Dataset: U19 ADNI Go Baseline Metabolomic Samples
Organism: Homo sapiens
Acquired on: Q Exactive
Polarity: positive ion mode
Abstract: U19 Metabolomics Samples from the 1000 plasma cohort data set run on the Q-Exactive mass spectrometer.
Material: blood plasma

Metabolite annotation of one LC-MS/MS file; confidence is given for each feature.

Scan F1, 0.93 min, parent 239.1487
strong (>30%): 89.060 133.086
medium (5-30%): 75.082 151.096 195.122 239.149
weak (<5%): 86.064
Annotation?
Composition C10H23O6+; not identified further. Class: Organooxygen compounds.
Peaks: 239.149 C10H23O6+ (precursor) | 195.122 C8H19O5+ | 151.096 C6H15O4+ | 133.086 C6H13O3+ | 89.060 C4H9O2+

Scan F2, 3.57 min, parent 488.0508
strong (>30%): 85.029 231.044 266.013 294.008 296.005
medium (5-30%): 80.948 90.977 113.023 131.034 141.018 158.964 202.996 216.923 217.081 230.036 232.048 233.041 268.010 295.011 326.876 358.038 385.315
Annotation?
Ion C20H20Cl2NO9+, likely [M+H]+ of C20H19Cl2NO9; structure open. Class: Organooxygen compounds.
Peaks: 294.008 C14H10Cl2NO2+ | 266.013 C13H10Cl2NO+ | 233.041 C6H14ClO7+ | 230.036 C13H9ClNO+ | 158.964 C6H3Cl2N+• | 141.018 C6H5O4+ | 131.034 C5H7O4+ | 113.023 C5H5O3+ | 85.029 C4H5O2+

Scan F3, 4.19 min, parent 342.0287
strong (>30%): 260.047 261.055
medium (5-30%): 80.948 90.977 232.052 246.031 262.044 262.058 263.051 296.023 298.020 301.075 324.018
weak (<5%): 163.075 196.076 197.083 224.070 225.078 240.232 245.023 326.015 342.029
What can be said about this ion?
Ion C15H14Cl2NO4+, likely [M+H]+ of C15H13Cl2NO4; structure open.
Peaks: 342.029 C15H14Cl2NO4+ (precursor) | 296.023 C14H12Cl2NO2+ | 261.055 C14H12ClNO2+• | 260.047 C14H11ClNO2+ | 246.031 C13H9ClNO2+ | 232.052 C13H11ClNO+
Ranked candidates for C15H13Cl2NO4 [M+H]+: 3'-hydroxy-4'-methoxydiclofenac, COc1cc(Cl)c(Nc2ccccc2CC(=O)O)c(Cl)c1O 0.25 | COc1cc(Cl)c(Nc2ccc(O)cc2CC(=O)O)c(Cl)c1 (in silico) 0.06 | COc1ccc(Nc2c(Cl)cc(O)cc2Cl)c(CC(=O)O)c1 (in silico) 0.05 | something else 0.64

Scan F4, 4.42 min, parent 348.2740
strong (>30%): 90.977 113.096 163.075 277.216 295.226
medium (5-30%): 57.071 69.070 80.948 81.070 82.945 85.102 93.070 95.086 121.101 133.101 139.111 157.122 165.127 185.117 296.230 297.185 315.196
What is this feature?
Ion C18H38NO5+, likely [M+NH4]+ of C18H34O5; structure open.
Peaks: 295.226 C18H31O3+ | 277.216 C18H29O2+ | 185.117 C10H17O3+ | 165.127 C11H17O+ | 163.075 C10H11O2+ | 157.122 C9H17O2+ | 139.111 C9H15O+ | 133.101 C10H13+ | 121.101 C9H13+ | 113.096 C7H13O+ | 95.086 C7H11+ | 93.070 C7H9+ | 85.102 C6H13+ | 81.070 C6H9+ | 69.070 C5H9+ | 57.071 C4H9+
